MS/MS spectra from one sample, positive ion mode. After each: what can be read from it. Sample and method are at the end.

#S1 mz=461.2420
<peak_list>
<ion mz="70.0651" intensity="34" annotation="C4H8N+"/>
<ion mz="110.0713" intensity="26" annotation="C5H8N3+"/>
<ion mz="157.0964" intensity="18" annotation="C7H13N2O2+"/>
<ion mz="178.1349" intensity="7"/>
<ion mz="205.1002" intensity="8"/>
<ion mz="223.1551" intensity="7" annotation="C11H19N4O+"/>
<ion mz="229.1546" intensity="100" annotation="C11H21N2O3+"/>
<ion mz="230.1569" intensity="11"/>
<ion mz="233.0962" intensity="5"/>
<ion mz="251.1499" intensity="8"/>
</peak_list>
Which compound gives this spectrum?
Ion formula C20H37N4O6S+; adduct and structure open. Class: Carboxylic acids and derivatives. Estimated probability 1.00. Observed at 4.5 min.

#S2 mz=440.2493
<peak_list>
<ion mz="70.0651" intensity="50" annotation="C4H8N+"/>
<ion mz="86.0970" intensity="17" annotation="C5H12N+"/>
<ion mz="147.0762" intensity="30" annotation="C5H11N2O3+"/>
<ion mz="169.1329" intensity="13" annotation="C9H17N2O+"/>
<ion mz="183.1496" intensity="12" annotation="C10H19N2O+"/>
<ion mz="227.0062" intensity="55"/>
<ion mz="228.0123" intensity="20"/>
<ion mz="229.1544" intensity="29" annotation="C11H21N2O3+"/>
<ion mz="244.1287" intensity="100" annotation="C10H18N3O4+"/>
<ion mz="440.2496" intensity="25" annotation="precursor"/>
</peak_list>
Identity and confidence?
Likely formula C20H33N5O6 ([M+H]+, ion C20H34N5O6+). Class: Polypeptides. Estimated probability 0.95. Observed at 4.5 min.
Ranked candidates for C20H33N5O6 [M+H]+: CC(C)C(NC(=O)C1CCCN1)C(=O)N1CCCC1C(=O)NC(CCC(N)=O)C(=O)O (in silico) (0.15) | CC(C)C(N)C(=O)N1CCCC1C(=O)N1CCCC1C(=O)NC(CCC(N)=O)C(=O)O (in silico) (0.05) | something else (0.80)

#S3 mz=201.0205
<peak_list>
<ion mz="79.0176" intensity="5" annotation="C5H3O+"/>
<ion mz="99.0261" intensity="7" annotation="C5H7S+"/>
<ion mz="107.0125" intensity="7"/>
<ion mz="127.0210" intensity="15" annotation="C6H7OS+"/>
<ion mz="135.0073" intensity="8"/>
<ion mz="153.0188" intensity="8" annotation="C7H5O4+"/>
<ion mz="183.0107" intensity="100" annotation="C8H7O3S+"/>
<ion mz="184.0138" intensity="9"/>
<ion mz="201.0218" intensity="29" annotation="precursor"/>
</peak_list>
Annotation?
Likely formula C8H8O4S ([M+H]+, ion C8H9O4S+). Class: Benzene and substituted derivatives. Estimated probability 0.99. Observed at 4.8 min.
Ranked candidates for C8H8O4S [M+H]+: CSc1cc(O)c(C(=O)O)cc1O (in silico) (0.07) | CSc1ccc(C(=O)O)c(O)c1O (in silico) (0.03) | CSc1cc(O)c(O)c(C(=O)O)c1 (in silico) (0.03) | something else (0.87)

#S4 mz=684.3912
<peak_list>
<ion mz="70.0649" intensity="13" annotation="C4H8N+"/>
<ion mz="86.0962" intensity="28" annotation="C5H12N+"/>
<ion mz="215.1385" intensity="30" annotation="C10H19N2O3+"/>
<ion mz="230.1129" intensity="100"/>
<ion mz="231.1160" intensity="10"/>
<ion mz="243.1335" intensity="94"/>
<ion mz="244.1362" intensity="13"/>
<ion mz="356.2173" intensity="9"/>
<ion mz="455.2856" intensity="16"/>
<ion mz="684.3910" intensity="52" annotation="precursor"/>
</peak_list>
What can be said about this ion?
Likely formula C31H53N7O10 ([M+H]+, ion C31H54N7O10+). Class: Carboxylic acids and derivatives. Estimated probability 0.97. Observed at 4.9 min.

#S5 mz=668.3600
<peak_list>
<ion mz="70.0648" intensity="28" annotation="C4H8N+"/>
<ion mz="167.0812" intensity="12" annotation="C8H11N2O2+"/>
<ion mz="184.1075" intensity="16" annotation="C8H14N3O2+"/>
<ion mz="201.1227" intensity="14" annotation="C9H17N2O3+"/>
<ion mz="212.1023" intensity="54" annotation="C9H14N3O3+"/>
<ion mz="229.1542" intensity="100" annotation="C11H21N2O3+"/>
<ion mz="230.1574" intensity="12"/>
<ion mz="440.2493" intensity="62"/>
<ion mz="441.2521" intensity="14"/>
<ion mz="668.3597" intensity="49" annotation="precursor"/>
</peak_list>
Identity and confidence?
Likely formula C30H49N7O10 ([M+H]+, ion C30H50N7O10+). Class: Peptidomimetics. Estimated probability 0.99. Observed at 5.1 min.

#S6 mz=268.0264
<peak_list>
<ion mz="134.0052" intensity="34" annotation="C7H4NS+"/>
<ion mz="161.9999" intensity="12"/>
<ion mz="189.9951" intensity="84"/>
<ion mz="208.0058" intensity="27" annotation="C9H6NO3S+"/>
<ion mz="217.9903" intensity="51"/>
<ion mz="222.0208" intensity="17" annotation="C10H8NO3S+"/>
<ion mz="236.0003" intensity="100" annotation="C10H6NO4S+"/>
<ion mz="237.0033" intensity="10"/>
<ion mz="254.0108" intensity="28" annotation="C10H8NO5S+"/>
<ion mz="268.0263" intensity="76" annotation="precursor"/>
</peak_list>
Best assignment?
Likely formula C11H9NO5S ([M+H]+, ion C11H10NO5S+). Estimated probability 0.99. Observed at 5.3 min.
Ranked candidates for C11H9NO5S [M+H]+: COC(=O)c1c(C)sc2c(=O)cc(C(=O)O)[nH]c12 (0.25) | COC(=O)c1cc2sc(C)c(C(=O)C(=O)O)c2[nH]1 (0.03) | something else (0.72)

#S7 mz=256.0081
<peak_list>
<ion mz="166.0318" intensity="4"/>
<ion mz="166.9848" intensity="7"/>
<ion mz="177.0238" intensity="11" annotation="C9H7NOS+•"/>
<ion mz="194.9804" intensity="6"/>
<ion mz="196.9960" intensity="9"/>
<ion mz="210.0034" intensity="100" annotation="C9H8NOS2+"/>
<ion mz="211.0064" intensity="12"/>
<ion mz="212.0005" intensity="6"/>
<ion mz="237.9989" intensity="8" annotation="C10H8NO2S2+"/>
<ion mz="256.0088" intensity="63" annotation="precursor"/>
</peak_list>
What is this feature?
Likely formula C10H9NO3S2 ([M+H]+, ion C10H10NO3S2+). Estimated probability 0.98. Observed at 5.3 min.
Ranked candidates for C10H9NO3S2 [M+H]+: 2-[(6-methoxy-1,3-benzothiazol-2-yl)sulfanyl]acetic acid, COc1ccc2nc(SCC(=O)O)sc2c1 (0.46) | 2-[(5-methoxy-1,3-benzothiazol-2-yl)sulfanyl]acetic acid, COc1ccc2sc(SCC(=O)O)nc2c1 (0.10) | something else (0.44)

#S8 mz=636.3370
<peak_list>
<ion mz="70.0650" intensity="37" annotation="C4H8N+"/>
<ion mz="116.0705" intensity="21" annotation="C5H10NO2+"/>
<ion mz="120.0805" intensity="31" annotation="C8H10N+"/>
<ion mz="136.0755" intensity="18" annotation="C8H10NO+"/>
<ion mz="233.1282" intensity="100" annotation="C13H17N2O2+"/>
<ion mz="233.1642" intensity="16" annotation="C14H21N2O+"/>
<ion mz="261.1231" intensity="29" annotation="C14H17N2O3+"/>
<ion mz="279.1341" intensity="17" annotation="C14H19N2O4+"/>
<ion mz="376.1859" intensity="60" annotation="C19H26N3O5+"/>
<ion mz="636.3383" intensity="33" annotation="precursor"/>
</peak_list>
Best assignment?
Likely formula C34H45N5O7 ([M+H]+, ion C34H46N5O7+). Estimated probability 0.98. Observed at 5.8 min.
Ranked candidates for C34H45N5O7 [M+H]+: CCC(C)C(NC(=O)C(N)Cc1ccccc1)C(=O)N1CCCC1C(=O)NC(Cc1ccc(O)cc1)C(=O)N1CCCC1C(=O)O (in silico) (0.07) | CC(C)CC(NC(=O)C(N)Cc1ccccc1)C(=O)N1CCCC1C(=O)NC(Cc1ccc(O)cc1)C(=O)N1CCCC1C(=O)O (in silico) (0.03) | something else (0.90)

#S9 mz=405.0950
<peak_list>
<ion mz="316.1089" intensity="3" annotation="C21H16O3+•"/>
<ion mz="331.0963" intensity="3" annotation="C21H15O4+"/>
<ion mz="332.1007" intensity="1"/>
<ion mz="359.0909" intensity="5" annotation="C22H15O5+"/>
<ion mz="360.0985" intensity="11" annotation="C22H16O5+•"/>
<ion mz="361.1049" intensity="6" annotation="C22H17O5+"/>
<ion mz="369.0742" intensity="1" annotation="C23H13O5+"/>
<ion mz="387.0855" intensity="14" annotation="C23H15O6+"/>
<ion mz="388.0899" intensity="3"/>
<ion mz="405.0962" intensity="100" annotation="precursor"/>
</peak_list>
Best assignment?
Ion formula C23H17O7+; adduct and structure open. Estimated probability 0.91. Observed at 6.1 min.

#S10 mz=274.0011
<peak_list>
<ion mz="105.0329" intensity="12"/>
<ion mz="149.0228" intensity="15"/>
<ion mz="183.9877" intensity="12" annotation="C7H6NOS2+"/>
<ion mz="184.9957" intensity="18" annotation="C7H7NOS2+•"/>
<ion mz="198.0038" intensity="19" annotation="C8H8NOS2+"/>
<ion mz="216.9678" intensity="17" annotation="C7H7NOS3+•"/>
<ion mz="231.9907" intensity="21" annotation="C8H10NOS3+"/>
<ion mz="240.9675" intensity="42" annotation="C9H7NOS3+•"/>
<ion mz="255.9915" intensity="69" annotation="C10H10NOS3+"/>
<ion mz="274.0013" intensity="100" annotation="precursor"/>
</peak_list>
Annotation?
C10H11NO2S3, seen as [M+H]+. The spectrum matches 7-hydroxy-5,8-bis(methylsulanyl)-4H-1,4-benzothiazin-3-one, CSc1cc(O)c(SC)c2c1NC(=O)CS2 (MSI level 2). Class: Organoheterocyclic compounds / Benzothiazines. Observed at 6.6 min.

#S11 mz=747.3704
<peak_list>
<ion mz="70.0649" intensity="42" annotation="C4H8N+"/>
<ion mz="86.0959" intensity="33" annotation="C5H12N+"/>
<ion mz="116.0703" intensity="15" annotation="C5H10NO2+"/>
<ion mz="233.1278" intensity="100" annotation="C13H17N2O2+"/>
<ion mz="234.1319" intensity="17"/>
<ion mz="261.1236" intensity="31" annotation="C14H17N2O3+"/>
<ion mz="279.1326" intensity="13" annotation="C14H19N2O4+"/>
<ion mz="376.1861" intensity="44" annotation="C19H26N3O5+"/>
<ion mz="632.3065" intensity="32" annotation="C34H42N5O7+"/>
<ion mz="747.3671" intensity="28" annotation="precursor"/>
</peak_list>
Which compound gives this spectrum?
Likely formula C39H50N6O9 ([M+H]+, ion C39H51N6O9+). Class: Polypeptides. Estimated probability 0.99. Observed at 7.0 min.
Ranked candidates for C39H50N6O9 [M+H]+: CC(C)CC(NC(=O)C(Cc1ccccc1)NC(=O)C1CCC(=O)N1)C(=O)N1CCCC1C(=O)NC(Cc1ccc(O)cc1)C(=O)N1CCCC1C(=O)O (in silico) (0.16) | something else (0.84)

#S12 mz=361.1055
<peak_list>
<ion mz="249.0909" intensity="5" annotation="C17H13O2+"/>
<ion mz="267.0464" intensity="3"/>
<ion mz="268.0541" intensity="4"/>
<ion mz="287.1074" intensity="3" annotation="C20H15O2+"/>
<ion mz="315.0496" intensity="9"/>
<ion mz="315.1009" intensity="9" annotation="C21H15O3+"/>
<ion mz="316.1088" intensity="18" annotation="C21H16O3+•"/>
<ion mz="317.1147" intensity="5"/>
<ion mz="343.0971" intensity="9" annotation="C22H15O4+"/>
<ion mz="361.1064" intensity="100" annotation="precursor"/>
</peak_list>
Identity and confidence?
Likely formula C22H16O5 ([M+H]+, ion C22H17O5+). Estimated probability 0.90. Observed at 7.0 min.
Ranked candidates for C22H16O5 [M+H]+: Cc1ccc2c(c1C)C(=O)OC21c2ccc(O)cc2Oc2cc(O)ccc21 (0.09) | CC1C=CC2=C(C=C1)C1(OC2=O)c2ccc(O)cc2Oc2cc(O)ccc21 (0.05) | Cc1c(O)ccc2c1Oc1c(ccc(O)c1C)C21OC(=O)c2ccccc21 (0.05) | Cc1cc2c(cc1C)C1(OC2=O)c2ccc(O)cc2Oc2cc(O)ccc21 (0.04) | CCc1ccc2c(c1)C1(OC2=O)c2ccc(O)cc2Oc2cc(O)ccc21 (0.03) | something else (0.74)

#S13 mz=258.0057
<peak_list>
<ion mz="164.0162" intensity="7" annotation="C8H6NOS+"/>
<ion mz="167.9931" intensity="7" annotation="C7H6NS2+"/>
<ion mz="182.0090" intensity="14" annotation="C8H8NS2+"/>
<ion mz="195.9879" intensity="41" annotation="C8H6NOS2+"/>
<ion mz="210.0035" intensity="40" annotation="C9H8NOS2+"/>
<ion mz="211.0111" intensity="51" annotation="C9H9NOS2+•"/>
<ion mz="212.0139" intensity="7"/>
<ion mz="227.9599" intensity="35" annotation="C8H6NOS3+"/>
<ion mz="242.9834" intensity="17" annotation="C9H9NOS3+•"/>
<ion mz="258.0067" intensity="100" annotation="precursor"/>
</peak_list>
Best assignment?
Likely formula C10H11NOS3 ([M+H]+, ion C10H12NOS3+). Estimated probability 0.98. Observed at 7.1 min.

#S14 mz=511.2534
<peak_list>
<ion mz="70.0648" intensity="18" annotation="C4H8N+"/>
<ion mz="130.0649" intensity="18" annotation="C9H8N+"/>
<ion mz="227.1173" intensity="100" annotation="C14H15N2O+"/>
<ion mz="228.1206" intensity="15"/>
<ion mz="229.1540" intensity="13" annotation="C11H21N2O3+"/>
<ion mz="255.1122" intensity="71" annotation="C15H15N2O2+"/>
<ion mz="256.1161" intensity="11"/>
<ion mz="283.1071" intensity="34" annotation="C16H15N2O3+"/>
<ion mz="300.0234" intensity="11"/>
<ion mz="313.0302" intensity="11"/>
</peak_list>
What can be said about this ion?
Likely formula C27H34N4O6 ([M+H]+, ion C27H35N4O6+). Estimated probability 0.96. Observed at 7.1 min.

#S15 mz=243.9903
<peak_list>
<ion mz="152.0159" intensity="6" annotation="C7H6NOS+"/>
<ion mz="181.9722" intensity="6" annotation="C7H4NOS2+"/>
<ion mz="185.9496" intensity="9" annotation="C6H4NS3+"/>
<ion mz="196.9956" intensity="8"/>
<ion mz="213.9443" intensity="100" annotation="C7H4NOS3+"/>
<ion mz="214.9473" intensity="9"/>
<ion mz="215.9406" intensity="10"/>
<ion mz="228.9680" intensity="52" annotation="C8H7NOS3+•"/>
<ion mz="229.9702" intensity="5"/>
<ion mz="243.9911" intensity="91" annotation="precursor"/>
</peak_list>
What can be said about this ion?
Likely formula C9H9NOS3 ([M+H]+, ion C9H10NOS3+). Estimated probability 0.99. Observed at 7.5 min.
Ranked candidates for C9H9NOS3 [M+H]+: CSc1nc2ccc(O)c(SC)c2s1 (in silico) (0.08) | CSc1cc(O)c2nc(SC)sc2c1 (in silico) (0.05) | CSc1nc2c(SC)cc(O)cc2s1 (in silico) (0.03) | something else (0.84)

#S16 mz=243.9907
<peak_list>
<ion mz="164.0171" intensity="3"/>
<ion mz="166.9849" intensity="10"/>
<ion mz="167.9935" intensity="10" annotation="C7H6NS2+"/>
<ion mz="194.9803" intensity="20" annotation="C8H5NOS2+•"/>
<ion mz="195.9881" intensity="100" annotation="C8H6NOS2+"/>
<ion mz="196.9920" intensity="17"/>
<ion mz="197.9826" intensity="5"/>
<ion mz="213.9455" intensity="9" annotation="C7H4NOS3+"/>
<ion mz="228.9679" intensity="33" annotation="C8H7NOS3+•"/>
<ion mz="243.9910" intensity="91" annotation="precursor"/>
</peak_list>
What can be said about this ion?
Likely formula C9H9NOS3 ([M+H]+, ion C9H10NOS3+). Class: Benzothiazoles. Estimated probability 0.98. Observed at 7.8 min.
Ranked candidates for C9H9NOS3 [M+H]+: CSc1c(O)cc2scnc2c1SC (in silico) (0.07) | CSc1nc2ccc(O)c(SC)c2s1 (in silico) (0.04) | something else (0.89)

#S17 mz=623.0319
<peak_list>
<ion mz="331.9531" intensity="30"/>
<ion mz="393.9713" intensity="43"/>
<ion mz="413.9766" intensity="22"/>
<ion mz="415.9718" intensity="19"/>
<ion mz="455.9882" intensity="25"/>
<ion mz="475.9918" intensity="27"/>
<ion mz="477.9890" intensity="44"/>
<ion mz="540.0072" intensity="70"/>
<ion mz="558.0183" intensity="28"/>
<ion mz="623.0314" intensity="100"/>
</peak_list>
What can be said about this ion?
No confident match or formula. Observed at 11.2 min.

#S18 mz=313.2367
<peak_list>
<ion mz="81.0697" intensity="6" annotation="C6H9+"/>
<ion mz="95.0851" intensity="6" annotation="C7H11+"/>
<ion mz="97.0650" intensity="6" annotation="C6H9O+"/>
<ion mz="99.0807" intensity="17" annotation="C6H11O+"/>
<ion mz="121.1003" intensity="8" annotation="C9H13+"/>
<ion mz="139.1119" intensity="12" annotation="C9H15O+"/>
<ion mz="157.1222" intensity="100" annotation="C9H17O2+"/>
<ion mz="158.1251" intensity="13"/>
<ion mz="197.1524" intensity="6" annotation="C12H21O2+"/>
<ion mz="313.2360" intensity="9" annotation="precursor"/>
</peak_list>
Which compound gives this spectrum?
Ion formula C18H33O4+; adduct and structure open. Estimated probability 1.00. Observed at 12.1 min.

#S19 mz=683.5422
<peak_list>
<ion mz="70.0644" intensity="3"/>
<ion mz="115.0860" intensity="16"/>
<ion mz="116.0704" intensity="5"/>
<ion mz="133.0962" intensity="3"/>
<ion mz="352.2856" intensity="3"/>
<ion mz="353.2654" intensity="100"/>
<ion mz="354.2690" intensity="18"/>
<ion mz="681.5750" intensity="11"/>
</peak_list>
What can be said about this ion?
Ion formula C38H76NaO8+; adduct and structure open. Estimated probability 0.91. Observed at 14.8 min.

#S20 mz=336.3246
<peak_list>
<ion mz="69.0697" intensity="28" annotation="C5H9+"/>
<ion mz="81.0697" intensity="60" annotation="C6H9+"/>
<ion mz="83.0854" intensity="53" annotation="C6H11+"/>
<ion mz="95.0854" intensity="81" annotation="C7H11+"/>
<ion mz="97.1012" intensity="36" annotation="C7H13+"/>
<ion mz="109.1012" intensity="43" annotation="C8H13+"/>
<ion mz="301.2885" intensity="30" annotation="C22H37+"/>
<ion mz="319.2996" intensity="100" annotation="C22H39O+"/>
<ion mz="320.3028" intensity="25"/>
<ion mz="336.3258" intensity="97" annotation="precursor"/>
</peak_list>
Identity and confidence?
Likely formula C22H41NO ([M+H]+, ion C22H42NO+). Estimated probability 0.93. Observed at 16.6 min.

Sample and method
Sample origin: Burkholderia cenocepacia
Acquired on: impact II
Genotype: wild type
Method: positive mode, impact II
Strain: J2315
Medium: M9 minimal medium
Extract: C18 SPE
Dataset: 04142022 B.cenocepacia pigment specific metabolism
